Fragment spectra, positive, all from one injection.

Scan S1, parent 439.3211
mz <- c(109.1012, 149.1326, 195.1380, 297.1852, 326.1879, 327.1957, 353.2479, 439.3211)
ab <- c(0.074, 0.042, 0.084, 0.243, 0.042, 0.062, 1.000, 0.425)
assignment <- c("C8H13+", "C11H17+", "C12H19O2+", "C20H25O2+ loss of C9H18O", NA, "C21H27O3+ loss of C8H16", "C24H33O2+ loss of C5H10O", "C29H43O3+ (precursor)")
-> Composition C29H43O3+; not identified further. It comes off at 11.2 min.

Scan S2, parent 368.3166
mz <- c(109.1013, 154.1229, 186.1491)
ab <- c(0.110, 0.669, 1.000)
assignment <- c("C8H13+", "C9H16NO+", "C10H20NO2+ loss of C12H22O")
-> Likely formula C22H41NO3 ([M+H]+, ion C22H42NO3+). It comes off at 11.1 min.

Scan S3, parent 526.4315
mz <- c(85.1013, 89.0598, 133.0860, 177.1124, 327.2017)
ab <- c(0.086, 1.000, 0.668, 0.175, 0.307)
assignment <- c("C6H13+", NA, NA, NA, "C14H31O8+ loss of C13H29N")
-> Likely formula C27H56O8 ([M+NH4]+, ion C27H60NO8+). It comes off at 11.0 min.
Chance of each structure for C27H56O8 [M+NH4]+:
  CCCCCCCCCCCCCOCCOCCOCCOCCOCCOCCOCCO (19%)
  CCCCCCCCCCCC(C)OCCOCCOCCOCCOCCOCCOCCO (in silico) (10%)
  other (71%)

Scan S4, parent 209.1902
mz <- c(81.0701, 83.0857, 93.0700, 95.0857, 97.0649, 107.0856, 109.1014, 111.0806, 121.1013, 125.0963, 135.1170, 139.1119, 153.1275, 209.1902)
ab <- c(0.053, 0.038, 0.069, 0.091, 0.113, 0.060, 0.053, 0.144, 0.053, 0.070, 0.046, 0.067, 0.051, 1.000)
assignment <- c("C6H9+ loss of C8H16O", "C6H11+ loss of C8H14O", "C7H9+ loss of C7H16O", "C7H11+ loss of C7H14O", "C6H9O+ loss of C8H16", "C8H11+ loss of C6H14O", "C8H13+ loss of C6H12O", "C7H11O+ loss of C7H14", "C9H13+ loss of C5H12O", "C8H13O+ loss of C6H12", "C10H15+ loss of C4H10O", "C9H15O+ loss of C5H10", "C10H17O+ loss of C4H8", "C14H25O+ (precursor)")
-> Composition C14H25O+; not identified further. It comes off at 10.8 min.

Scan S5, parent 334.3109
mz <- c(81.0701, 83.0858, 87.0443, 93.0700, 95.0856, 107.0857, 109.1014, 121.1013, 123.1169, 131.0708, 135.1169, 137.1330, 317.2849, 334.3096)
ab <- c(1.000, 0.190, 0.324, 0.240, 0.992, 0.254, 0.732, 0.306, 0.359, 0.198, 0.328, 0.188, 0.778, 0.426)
assignment <- c("C6H9+", "C6H11+", NA, "C7H9+", "C7H11+", "C8H11+", "C8H13+", "C9H13+", "C9H15+", NA, "C10H15+ loss of C12H25NO", "C10H17+ loss of C12H23NO", "C22H37O+ loss of NH3", "C22H40NO+ (precursor)")
-> Composition C22H40NO+; not identified further. It comes off at 11.5 min.

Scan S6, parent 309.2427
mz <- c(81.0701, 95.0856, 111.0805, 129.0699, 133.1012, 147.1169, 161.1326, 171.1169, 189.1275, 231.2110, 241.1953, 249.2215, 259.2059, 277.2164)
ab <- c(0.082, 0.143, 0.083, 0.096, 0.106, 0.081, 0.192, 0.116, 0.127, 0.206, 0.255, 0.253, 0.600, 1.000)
assignment <- c("C6H9+", "C7H11+", "C7H11O+ loss of C12H22O2", "C10H9+ loss of C9H24O3", "C10H13+ loss of C9H20O3", "C11H15+ loss of C8H18O3", "C12H17+ loss of C7H16O3", NA, NA, "C17H27+ loss of C2H6O3", "C18H25+ loss of CH8O3", "C17H29O+ loss of C2H4O2", "C18H27O+ loss of CH6O2", "C18H29O2+ loss of CH4O")
-> Composition C19H33O3+; not identified further. It comes off at 10.9 min.

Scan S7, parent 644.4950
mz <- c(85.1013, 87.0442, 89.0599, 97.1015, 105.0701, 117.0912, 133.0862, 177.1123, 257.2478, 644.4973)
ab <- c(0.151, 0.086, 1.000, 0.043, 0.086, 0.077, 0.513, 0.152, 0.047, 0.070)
assignment <- c("C6H13+", "C4H7O2+", "C4H9O2+", "C7H13+", NA, "C6H13O2+", "C6H13O3+", "C8H17O4+", "C16H33O2+", "C32H70NO11+ (precursor)")
-> Level 3: related to the [M+NH4]+ ion of Polidocanol, CCCCCCCCCCCCOCCOCCOCCOCCOCCOCCOCCOCCOCCO, with +C2H4O (+44.0262 Da). Likely C32H66O11, observed as [M+NH4]+. The scaffold is a hypothesis. It comes off at 10.9 min.

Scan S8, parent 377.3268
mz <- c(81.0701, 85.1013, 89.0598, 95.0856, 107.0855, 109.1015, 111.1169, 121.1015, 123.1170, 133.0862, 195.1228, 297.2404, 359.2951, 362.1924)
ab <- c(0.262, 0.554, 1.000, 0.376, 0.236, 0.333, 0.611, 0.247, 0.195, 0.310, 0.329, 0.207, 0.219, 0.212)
assignment <- c("C6H9+", "C6H13+", NA, "C7H11+", "C8H11+", "C8H13+", "C8H15+", "C9H13+", "C9H15+", NA, "C8H19O5+ loss of C13H26", NA, NA, NA)
-> Likely formula C21H44O5 ([M+H]+, ion C21H45O5+). It comes off at 11.1 min.

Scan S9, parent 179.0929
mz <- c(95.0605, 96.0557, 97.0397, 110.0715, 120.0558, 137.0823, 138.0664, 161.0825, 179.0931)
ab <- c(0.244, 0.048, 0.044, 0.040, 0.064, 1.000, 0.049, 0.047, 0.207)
assignment <- c("C5H7N2+ loss of C3H4N2O", "C4H6N3+ loss of C4H5NO", "C4H5N2O+ loss of C4H6N2", "C5H8N3+ loss of C3H3NO", "C6H6N3+ loss of C2H5NO", "C6H9N4+ loss of C2H2O", "C6H8N3O+ loss of C2H3N", "C8H9N4+ loss of H2O", "C8H11N4O+ (precursor)")
-> Composition C8H11N4O+; not identified further. It comes off at 11.2 min.

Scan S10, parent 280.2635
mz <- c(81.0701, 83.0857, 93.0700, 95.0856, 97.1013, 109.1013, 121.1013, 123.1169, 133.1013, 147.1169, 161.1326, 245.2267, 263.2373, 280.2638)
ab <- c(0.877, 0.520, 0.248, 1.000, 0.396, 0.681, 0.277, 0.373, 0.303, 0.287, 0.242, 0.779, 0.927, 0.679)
assignment <- c("C6H9+ loss of C12H25NO", "C6H11+ loss of C12H23NO", "C7H9+ loss of C11H25NO", "C7H11+ loss of C11H23NO", "C7H13+ loss of C11H21NO", "C8H13+ loss of C10H21NO", "C9H13+ loss of C9H21NO", "C9H15+ loss of C9H19NO", "C10H13+ loss of C8H21NO", "C11H15+ loss of C7H19NO", NA, "C18H29+ loss of H2O + NH3", "C18H31O+ loss of NH3", "C18H34NO+ (precursor)")
-> Composition C18H34NO+; not identified further. It comes off at 11.0 min.

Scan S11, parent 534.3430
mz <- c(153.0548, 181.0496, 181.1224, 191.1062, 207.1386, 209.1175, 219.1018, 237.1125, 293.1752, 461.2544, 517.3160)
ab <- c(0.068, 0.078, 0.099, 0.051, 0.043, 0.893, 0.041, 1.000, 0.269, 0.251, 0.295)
assignment <- c("C8H9O3+", "C9H9O4+", "C11H17O2+", "C12H15O2+", "C13H19O2+", "C12H17O3+", "C13H15O3+", "C13H17O4+", "C17H25O4+", "C26H37O7+ loss of C4H11N", "C30H45O7+ loss of NH3")
-> Likely formula C30H44O7 ([M+NH4]+, ion C30H48NO7+). It comes off at 11.1 min.

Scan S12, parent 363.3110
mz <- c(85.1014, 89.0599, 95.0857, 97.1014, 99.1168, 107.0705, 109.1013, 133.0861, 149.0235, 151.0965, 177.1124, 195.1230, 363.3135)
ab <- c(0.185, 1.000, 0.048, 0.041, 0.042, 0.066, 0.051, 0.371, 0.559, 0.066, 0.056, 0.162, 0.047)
assignment <- c("C6H13+", NA, "C7H11+", "C7H13+", "C7H15+", "C4H11O3+", "C8H13+", NA, NA, "C6H15O4+", NA, "C8H19O5+ loss of C12H24", "C20H43O5+ (precursor)")
-> Likely formula C20H42O5 ([M+H]+, ion C20H43O5+). It comes off at 11.4 min.
Chance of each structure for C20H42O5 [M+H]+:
  3,6,9,12-Tetraoxatetracosan-1-ol, CCCCCCCCCCCCOCCOCCOCCOCCO (21%)
  2-[2-[2-[2-(3-methylundecoxy)ethoxy]ethoxy]ethoxy]ethanol, CCCCCCCCC(C)CCOCCOCCOCCOCCO (5%)
  other (74%)

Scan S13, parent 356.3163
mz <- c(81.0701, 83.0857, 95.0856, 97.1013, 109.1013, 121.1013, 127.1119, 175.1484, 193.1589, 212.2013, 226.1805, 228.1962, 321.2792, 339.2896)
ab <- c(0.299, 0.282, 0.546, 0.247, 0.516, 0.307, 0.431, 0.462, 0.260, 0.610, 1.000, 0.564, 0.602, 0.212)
assignment <- c("C6H9+", "C6H11+", "C7H11+", "C7H13+", "C8H13+", "C9H13+", "C8H15O+", "C13H19+ loss of C8H23NO3", "C13H21O+ loss of C8H21NO2", "C13H26NO+ loss of C8H16O2", "C13H24NO2+ loss of C8H18O", "C13H26NO2+ loss of C8H16O", "C21H37O2+ loss of H2O + NH3", "C21H39O3+ loss of NH3")
-> Composition C21H42NO3+; not identified further. It comes off at 11.1 min.

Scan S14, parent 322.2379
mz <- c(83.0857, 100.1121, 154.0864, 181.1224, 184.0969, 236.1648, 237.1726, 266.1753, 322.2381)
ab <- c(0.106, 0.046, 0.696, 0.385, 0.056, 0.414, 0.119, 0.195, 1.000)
assignment <- c("C6H11+", "C6H14N+", "C8H12NO2+ loss of C11H20O", "C11H17O2+ loss of C8H15NO", "C9H14NO3+ loss of C10H18", "C14H22NO2+ loss of C5H10O", "C14H23NO2+•", "C15H24NO3+ loss of C4H8", "C19H32NO3+ (precursor)")
-> Likely formula C19H31NO3 ([M+H]+, ion C19H32NO3+). It comes off at 10.8 min.

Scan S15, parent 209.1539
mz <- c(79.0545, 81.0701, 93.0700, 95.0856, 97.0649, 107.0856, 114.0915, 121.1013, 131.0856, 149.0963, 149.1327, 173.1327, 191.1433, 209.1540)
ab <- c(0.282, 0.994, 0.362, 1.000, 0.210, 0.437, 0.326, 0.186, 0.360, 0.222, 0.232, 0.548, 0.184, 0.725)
assignment <- c("C6H7+ loss of C7H14O2", "C6H9+ loss of C7H12O2", "C7H9+ loss of C6H12O2", "C7H11+ loss of C6H10O2", "C6H9O+ loss of C7H12O", "C8H11+ loss of C5H10O2", NA, "C9H13+ loss of C4H8O2", "C10H11+ loss of C3H10O2", "C10H13O+ loss of C3H8O", "C11H17+ loss of C2H4O2", "C13H17+ loss of 2 H2O", "C13H19O+ loss of H2O", "C13H21O2+ (precursor)")
-> Composition C13H21O2+; not identified further. It comes off at 11.4 min.

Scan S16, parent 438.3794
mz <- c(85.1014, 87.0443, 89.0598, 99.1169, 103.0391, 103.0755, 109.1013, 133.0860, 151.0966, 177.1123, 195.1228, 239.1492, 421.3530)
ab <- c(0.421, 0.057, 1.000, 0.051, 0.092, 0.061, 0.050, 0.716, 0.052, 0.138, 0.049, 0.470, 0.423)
assignment <- c("C6H13+", "C4H7O2+", NA, "C7H15+", "C4H7O3+", "C5H11O2+", "C8H13+", NA, "C6H15O4+", NA, "C8H19O5+", "C10H23O6+ loss of C13H29N", "C23H49O6+ loss of NH3")
-> Likely formula C23H48O6 ([M+NH4]+, ion C23H52NO6+). Class: Organooxygen compounds. It comes off at 10.8 min.
Chance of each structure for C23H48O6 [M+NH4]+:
  2-[2-[2-[2-(2-tridecoxyethoxy)ethoxy]ethoxy]ethoxy]ethanol, CCCCCCCCCCCCCOCCOCCOCCOCCOCCO (30%)
  other (70%)

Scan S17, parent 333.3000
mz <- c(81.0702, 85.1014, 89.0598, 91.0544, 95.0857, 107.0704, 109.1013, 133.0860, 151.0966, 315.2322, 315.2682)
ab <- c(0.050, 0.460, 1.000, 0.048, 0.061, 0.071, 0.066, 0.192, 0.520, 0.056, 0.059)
assignment <- c("C6H9+", "C6H13+", NA, "C7H7+", "C7H11+", "C4H11O3+", "C8H13+", NA, "C6H15O4+ loss of C13H26", NA, NA)
-> Composition C19H41O4+; not identified further. Class: Organooxygen compounds. It comes off at 11.0 min.

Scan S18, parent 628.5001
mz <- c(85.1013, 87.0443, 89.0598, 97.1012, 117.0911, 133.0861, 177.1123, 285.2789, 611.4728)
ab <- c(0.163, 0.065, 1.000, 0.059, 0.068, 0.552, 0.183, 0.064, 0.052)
assignment <- c("C6H13+", "C4H7O2+", "C4H9O2+", "C7H13+", "C6H13O2+", "C6H13O3+", "C8H17O4+", "C18H37O2+", "C32H67O10+ loss of NH3")
-> Level 3: related to the [M+NH4]+ ion of Polidocanol, CCCCCCCCCCCCOCCOCCOCCOCCOCCOCCOCCOCCOCCO, with +C2H4 (+28.0313 Da). Ion C32H70NO10+, neutral C32H66O10. Probably C2H4 more (chain two carbons longer, or two methyls); the site is not known. The scaffold is a hypothesis. It comes off at 11.3 min.

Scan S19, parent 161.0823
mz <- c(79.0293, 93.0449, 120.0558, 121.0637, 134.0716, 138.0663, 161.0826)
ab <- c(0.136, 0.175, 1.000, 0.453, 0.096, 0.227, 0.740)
assignment <- c("C4H3N2+ loss of C4H6N2", "C5H5N2+ loss of C3H4N2", "C6H6N3+ loss of C2H3N", "C6H7N3+•", "C7H8N3+ loss of HCN", NA, "C8H9N4+ (precursor)")
-> Composition C8H9N4+; not identified further. It comes off at 11.3 min.

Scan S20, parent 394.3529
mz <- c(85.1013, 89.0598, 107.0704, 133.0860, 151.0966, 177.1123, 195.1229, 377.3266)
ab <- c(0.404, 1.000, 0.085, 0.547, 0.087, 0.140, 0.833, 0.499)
assignment <- c("C6H13+", NA, "C4H11O3+", NA, "C6H15O4+", NA, "C8H19O5+ loss of C13H29N", "C21H45O5+ loss of NH3")
-> Likely formula C21H44O5 ([M+NH4]+, ion C21H48NO5+). It comes off at 10.9 min.
Chance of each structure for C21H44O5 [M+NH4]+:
  2-[2-[2-(2-tridecoxyethoxy)ethoxy]ethoxy]ethanol, CCCCCCCCCCCCCOCCOCCOCCOCCO (13%)
  2-[2-[2-(2-tridecan-7-yloxyethoxy)ethoxy]ethoxy]ethanol, CCCCCCC(CCCCCC)OCCOCCOCCOCCO (6%)
  CCCCCCCCCCCC(C)OCCOCCOCCOCCO (in silico) (4%)
  other (77%)

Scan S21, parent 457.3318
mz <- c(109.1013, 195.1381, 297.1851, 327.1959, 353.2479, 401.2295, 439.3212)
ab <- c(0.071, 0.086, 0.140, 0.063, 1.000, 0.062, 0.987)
assignment <- c("C8H13+", "C12H19O2+", "C20H25O2+ loss of C9H20O2", "C21H27O3+ loss of C8H18O", "C24H33O2+ loss of C5H12O2", NA, "C29H43O3+ loss of H2O")
-> Composition C29H45O4+; not identified further. It comes off at 11.2 min.

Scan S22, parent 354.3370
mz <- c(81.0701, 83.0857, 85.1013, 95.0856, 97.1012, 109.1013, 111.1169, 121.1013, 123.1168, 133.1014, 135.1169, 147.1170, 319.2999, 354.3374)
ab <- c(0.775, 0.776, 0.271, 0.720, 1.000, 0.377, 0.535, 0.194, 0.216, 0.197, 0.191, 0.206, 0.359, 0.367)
assignment <- c("C6H9+", "C6H11+", "C6H13+", "C7H11+", "C7H13+", "C8H13+", "C8H15+", "C9H13+", "C9H15+", NA, "C10H15+", NA, "C22H39O+ loss of H2O + NH3", "C22H44NO2+ (precursor)")
-> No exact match. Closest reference: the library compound, NCCCCCCCCCCCCCCCC(=O)C1CCCCC1 ([M+H]+ 338.3417), shifted by +15.9949 (+O). Likely C22H43NO2, observed as [M+H]+. The formula is firmer than the structure. It comes off at 11.2 min.

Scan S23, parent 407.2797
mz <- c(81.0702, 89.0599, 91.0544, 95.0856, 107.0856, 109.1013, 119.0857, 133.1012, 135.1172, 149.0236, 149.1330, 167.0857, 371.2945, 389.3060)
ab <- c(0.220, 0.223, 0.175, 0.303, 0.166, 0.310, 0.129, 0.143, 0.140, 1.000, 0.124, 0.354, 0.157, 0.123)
assignment <- c("C6H9+", NA, "C7H7+", "C7H11+", "C8H11+", "C8H13+", "C9H11+", "C10H13+", "C10H15+", "C8H5O3+", "C11H17+", "C13H11+", NA, NA)
-> Likely formula C24H38O5 ([M+H]+, ion C24H39O5+). It comes off at 11.0 min.

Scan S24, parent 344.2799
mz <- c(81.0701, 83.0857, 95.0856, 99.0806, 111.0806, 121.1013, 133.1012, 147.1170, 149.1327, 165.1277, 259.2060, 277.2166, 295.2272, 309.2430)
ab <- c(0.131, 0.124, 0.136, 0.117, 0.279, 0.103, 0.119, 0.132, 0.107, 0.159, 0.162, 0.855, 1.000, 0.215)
assignment <- c("C6H9+", "C6H11+", "C7H11+", "C6H11O+", "C7H11O+", "C9H13+", "C10H13+", "C11H15+ loss of C8H23NO4", "C11H17+ loss of C8H21NO4", "C11H17O+ loss of C8H21NO3", "C18H27O+ loss of CH11NO3", "C18H29O2+ loss of CH9NO2", "C18H31O3+ loss of CH7NO", "C19H33O3+ loss of H2O + NH3")
-> Composition C19H38NO4+; not identified further. Class: Fatty Acyls. It comes off at 10.9 min.

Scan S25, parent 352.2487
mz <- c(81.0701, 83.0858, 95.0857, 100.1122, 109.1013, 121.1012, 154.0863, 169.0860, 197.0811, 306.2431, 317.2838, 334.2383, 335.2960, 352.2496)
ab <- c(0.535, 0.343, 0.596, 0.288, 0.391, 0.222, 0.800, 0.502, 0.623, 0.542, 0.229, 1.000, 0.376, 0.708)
assignment <- c("C6H9+", "C6H11+", "C7H11+", "C6H14N+", "C8H13+", "C9H13+", "C8H12NO2+ loss of C12H22O2", "C9H13O3+ loss of C11H21NO", "C10H13O4+ loss of C10H21N", "C19H32NO2+ loss of CH2O2", NA, "C20H32NO3+ loss of H2O", NA, "C20H34NO4+ (precursor)")
-> Composition C20H34NO4+; not identified further. It comes off at 11.2 min.

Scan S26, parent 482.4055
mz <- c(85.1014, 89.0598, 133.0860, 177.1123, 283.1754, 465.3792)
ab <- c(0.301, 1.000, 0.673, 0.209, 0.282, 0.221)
assignment <- c("C6H13+", NA, NA, NA, "C12H27O7+ loss of C13H29N", "C25H53O7+ loss of NH3")
-> Likely formula C25H52O7 ([M+NH4]+, ion C25H56NO7+). It comes off at 10.9 min.
Chance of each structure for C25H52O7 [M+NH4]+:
  CCCCCCCCCCCCCOCCOCCOCCOCCOCCOCCO (30%)
  CC(C)CCCCCCCCCCOCCOCCOCCOCCOCCOCCO (9%)
  other (61%)

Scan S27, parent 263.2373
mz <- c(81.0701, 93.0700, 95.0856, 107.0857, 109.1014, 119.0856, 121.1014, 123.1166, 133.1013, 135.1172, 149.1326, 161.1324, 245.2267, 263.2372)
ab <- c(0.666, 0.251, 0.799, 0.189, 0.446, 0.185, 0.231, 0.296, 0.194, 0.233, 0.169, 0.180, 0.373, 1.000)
assignment <- c("C6H9+ loss of C12H22O", "C7H9+ loss of C11H22O", "C7H11+ loss of C11H20O", "C8H11+ loss of C10H20O", "C8H13+ loss of C10H18O", "C9H11+ loss of C9H20O", "C9H13+ loss of C9H18O", "C9H15+ loss of C9H16O", "C10H13+ loss of C8H18O", "C10H15+ loss of C8H16O", "C11H17+ loss of C7H14O", "C12H17+ loss of C6H14O", "C18H29+ loss of H2O", "C18H31O+ (precursor)")
-> Composition C18H31O+; not identified further. It comes off at 11.0 min.

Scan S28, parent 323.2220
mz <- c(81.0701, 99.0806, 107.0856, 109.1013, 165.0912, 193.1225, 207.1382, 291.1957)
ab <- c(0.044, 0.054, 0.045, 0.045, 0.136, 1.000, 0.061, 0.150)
assignment <- c("C6H9+", "C6H11O+", "C8H11+", "C8H13+", "C10H13O2+ loss of C9H18O2", "C12H17O2+ loss of C7H14O2", "C13H19O2+ loss of C6H12O2", "C18H27O3+ loss of CH4O")
-> Composition C19H31O4+; not identified further. It comes off at 10.8 min.

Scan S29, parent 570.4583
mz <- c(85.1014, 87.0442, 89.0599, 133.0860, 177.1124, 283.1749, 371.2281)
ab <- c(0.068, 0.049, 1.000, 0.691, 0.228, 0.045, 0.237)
assignment <- c("C6H13+", "C4H7O2+", "C4H9O2+", "C6H13O3+", "C8H17O4+", "C12H27O7+", "C16H35O9+ loss of C13H29N")
-> Likely formula C29H60O9 ([M+NH4]+, ion C29H64NO9+). It comes off at 11.0 min.
Chance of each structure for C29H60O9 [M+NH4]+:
  CCCCCCCCCCCC(C)OCCOCCOCCOCCOCCOCCOCCOCCO (26%)
  CCCCCCCCCCCCCOCCOCCOCCOCCOCCOCCOCCOCCO (14%)
  CCCCCCCCCCC(CC)OCCOCCOCCOCCOCCOCCOCCOCCO (in silico) (4%)
  CCCCCCC(CCCCCC)OCCOCCOCCOCCOCCOCCOCCOCCO (in silico) (3%)
  other (53%)

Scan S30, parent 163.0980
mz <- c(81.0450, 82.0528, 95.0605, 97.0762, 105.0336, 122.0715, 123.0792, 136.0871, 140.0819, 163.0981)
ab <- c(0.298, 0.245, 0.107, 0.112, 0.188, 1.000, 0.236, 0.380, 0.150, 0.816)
assignment <- c("C4H5N2+ loss of C4H6N2", NA, "C5H7N2+ loss of C3H4N2", "C5H9N2+ loss of C3H2N2", NA, "C6H8N3+ loss of C2H3N", "C6H9N3+•", "C7H10N3+ loss of HCN", NA, "C8H11N4+ (precursor)")
-> Composition C8H11N4+; not identified further. It comes off at 11.1 min.

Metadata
Source given for the study: environmental samples
Instrument: Q Exactive
Study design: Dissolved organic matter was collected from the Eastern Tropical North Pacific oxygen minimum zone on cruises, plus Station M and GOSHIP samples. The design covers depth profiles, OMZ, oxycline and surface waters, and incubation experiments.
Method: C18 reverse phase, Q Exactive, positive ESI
Extract: solid phase extraction (PPL), methanol
Material: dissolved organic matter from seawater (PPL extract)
Study: Lab ETNP 2017 and 2018
MassIVE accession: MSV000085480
